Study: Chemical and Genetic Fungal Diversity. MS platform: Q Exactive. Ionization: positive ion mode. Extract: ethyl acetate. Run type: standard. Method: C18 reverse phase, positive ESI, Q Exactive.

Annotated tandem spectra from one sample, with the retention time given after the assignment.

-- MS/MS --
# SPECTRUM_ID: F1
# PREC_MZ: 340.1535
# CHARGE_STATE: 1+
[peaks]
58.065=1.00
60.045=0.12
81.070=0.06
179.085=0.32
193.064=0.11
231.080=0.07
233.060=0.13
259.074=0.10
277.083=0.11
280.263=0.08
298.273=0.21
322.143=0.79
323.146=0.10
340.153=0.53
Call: Composition C20H22NO4+; not identified further. Confidence 0.97. It comes off at 3.4 min.
Assigned peaks: m/z 58.065 C3H8N+; m/z 60.045 C2H6NO+; m/z 81.070 C6H9+; m/z 179.085 C14H11+; m/z 193.064 C14H9O+; m/z 231.080 C17H11O+; m/z 322.143 C20H20NO3+ loss of H2O; m/z 340.153 precursor

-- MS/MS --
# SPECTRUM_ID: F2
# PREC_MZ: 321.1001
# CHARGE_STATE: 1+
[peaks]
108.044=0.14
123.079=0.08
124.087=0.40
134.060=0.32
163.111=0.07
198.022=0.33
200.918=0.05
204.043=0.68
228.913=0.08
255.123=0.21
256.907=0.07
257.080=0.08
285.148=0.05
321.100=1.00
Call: Level 3: C14H16N4O3S | [M+H]+ | N4-Acetylsulfamethazine or isomer | CC(O)=Nc1ccc(S(=O)(=O)Nc2nc(C)cc(C)n2)cc1. Compound class: Benzene and substituted derivatives. It comes off at 2.9 min.
Assigned peaks: m/z 123.079 C6H9N3+•; m/z 124.087 C6H10N3+; m/z 134.060 C8H8NO+; m/z 198.022 C8H8NO3S+; m/z 204.043 C6H10N3O3S+; m/z 255.123 C14H15N4O+ loss of H2O2S; m/z 321.100 precursor

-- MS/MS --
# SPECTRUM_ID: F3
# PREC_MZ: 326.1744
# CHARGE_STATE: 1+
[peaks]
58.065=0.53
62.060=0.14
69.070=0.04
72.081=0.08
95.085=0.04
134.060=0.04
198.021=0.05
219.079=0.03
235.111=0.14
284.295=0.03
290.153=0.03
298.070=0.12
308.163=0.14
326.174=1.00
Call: Composition C20H24NO3+; not identified further. Confidence 0.99. It comes off at 3.3 min.
Candidates, with the chance of each: Acetyldihydrocodeine, COc1ccc2c3c1OC1C(OC(C)=O)CCC4C(C2)N(C)CCC341 as [M+H-H2O]+ (7%); COC1=CC=C2C3CCc4ccc(OC)c5c4C2(CCN3C)C1O5 as [M+H]+ (4%); none of these (89%)
Assigned peaks: m/z 58.065 C3H8N+; m/z 62.060 C2H8NO+; m/z 69.070 C5H9+; m/z 72.081 C4H10N+; m/z 95.085 C7H11+; m/z 134.060 C8H8NO+; m/z 235.111 C17H15O+ loss of C3H9NO2; m/z 290.153 C20H20NO+ loss of 2 H2O; m/z 308.163 C20H22NO2+ loss of H2O; m/z 326.174 precursor

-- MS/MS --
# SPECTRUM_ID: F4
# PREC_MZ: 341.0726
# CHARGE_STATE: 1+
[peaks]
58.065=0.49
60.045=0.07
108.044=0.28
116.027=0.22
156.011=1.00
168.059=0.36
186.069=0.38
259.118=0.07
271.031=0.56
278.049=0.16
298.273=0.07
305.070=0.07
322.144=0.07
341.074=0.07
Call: Ion C13H17N4O3S2+, likely [M+H]+ of C13H16N4O3S2; structure open. Class: Benzene and substituted derivatives. Confidence 0.95. It comes off at 3.5 min.
Assigned peaks: m/z 58.065 C3H8N+; m/z 60.045 C2H6NO+; m/z 108.044 C6H6NO+; m/z 116.027 C3H6N3S+; m/z 156.011 C6H6NO2S+; m/z 168.059 C7H10N3S+; m/z 186.069 C7H12N3OS+; m/z 259.118 C13H15N4O2+ loss of H2OS2; m/z 271.031 C9H11N4O2S2+ loss of C4H6O; m/z 278.049 C8H14N4O3S2+•; m/z 305.070 C13H13N4O3S+ loss of H4S; m/z 341.074 precursor

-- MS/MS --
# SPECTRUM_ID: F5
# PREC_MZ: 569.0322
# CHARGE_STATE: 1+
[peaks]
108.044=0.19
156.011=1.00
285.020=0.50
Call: Composition C20H19Cl2N8O4S2+; not identified further. Class: Benzene and substituted derivatives. Confidence 1.00. It comes off at 3.0 min.
Assigned peaks: m/z 108.044 C6H6NO+

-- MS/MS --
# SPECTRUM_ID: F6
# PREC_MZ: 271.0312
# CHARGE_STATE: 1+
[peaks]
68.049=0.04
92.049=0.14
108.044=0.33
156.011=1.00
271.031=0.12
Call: Putatively sulfamethizole (C9H10N4O2S2, [M+H]+): Cc1nnc(NS(=O)(=O)c2ccc(N)cc2)s1. It comes off at 2.8 min.
Assigned peaks: m/z 92.049 C6H6N+ from *c1ccc(N)cc1; m/z 108.044 C6H6NO+; m/z 156.011 C6H6NO2S+ from *S(=O)(=O)c1ccc(N)cc1; m/z 271.031 precursor

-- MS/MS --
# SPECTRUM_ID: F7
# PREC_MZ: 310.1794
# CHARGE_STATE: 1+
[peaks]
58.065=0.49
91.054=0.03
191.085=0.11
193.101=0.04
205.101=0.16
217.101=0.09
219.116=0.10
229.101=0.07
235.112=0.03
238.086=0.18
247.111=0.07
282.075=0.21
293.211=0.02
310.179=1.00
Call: Composition C20H24NO2+; not identified further. Confidence 1.00. It comes off at 3.6 min.
Assigned peaks: m/z 58.065 C3H8N+; m/z 91.054 C7H7+; m/z 191.085 C15H11+; m/z 193.101 C15H13+; m/z 205.101 C16H13+; m/z 217.101 C17H13+ loss of C3H11NO2; m/z 219.116 C17H15+ loss of C3H9NO2; m/z 229.101 C18H13+ loss of C2H11NO2; m/z 235.112 C17H15O+ loss of C3H9NO; m/z 238.086 C15H12NO2+ loss of C5H12; m/z 247.111 C18H15O+ loss of C2H9NO; m/z 310.179 precursor

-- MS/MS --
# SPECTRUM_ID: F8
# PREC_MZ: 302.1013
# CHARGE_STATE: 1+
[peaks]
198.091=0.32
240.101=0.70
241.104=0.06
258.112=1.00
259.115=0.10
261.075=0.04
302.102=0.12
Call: Tentative composition C16H16NO5+. This ion alone may not settle the call. Confidence 0.80. It comes off at 1.5 min.
Assigned peaks: m/z 198.091 C13H12NO+; m/z 240.101 C15H14NO2+ loss of CH2O3; m/z 258.112 C15H16NO3+ loss of CO2; m/z 261.075 C14H13O5+ loss of C2H3N; m/z 302.102 precursor

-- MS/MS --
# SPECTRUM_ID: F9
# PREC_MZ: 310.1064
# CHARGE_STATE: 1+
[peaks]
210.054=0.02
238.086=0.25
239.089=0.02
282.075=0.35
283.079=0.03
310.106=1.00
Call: Tentative composition C18H16NO4+. Confidence 0.58. It comes off at 3.0 min.
Assigned peaks: m/z 210.054 C13H8NO2+; m/z 238.086 C15H12NO2+ loss of C3H4O2; m/z 282.075 C16H12NO4+ loss of C2H4; m/z 310.106 precursor

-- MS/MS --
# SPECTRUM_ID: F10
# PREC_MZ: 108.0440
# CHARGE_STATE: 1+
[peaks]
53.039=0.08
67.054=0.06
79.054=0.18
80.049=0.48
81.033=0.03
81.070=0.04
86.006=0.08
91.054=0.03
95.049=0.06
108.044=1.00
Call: Composition C6H6NO+; not identified further. Confidence 0.92. It comes off at 2.6 min.
Assigned peaks: m/z 53.039 C4H5+ loss of C2HNO; m/z 80.049 C5H6N+ loss of CO; m/z 81.033 C5H5O+ loss of HCN; m/z 108.044 precursor
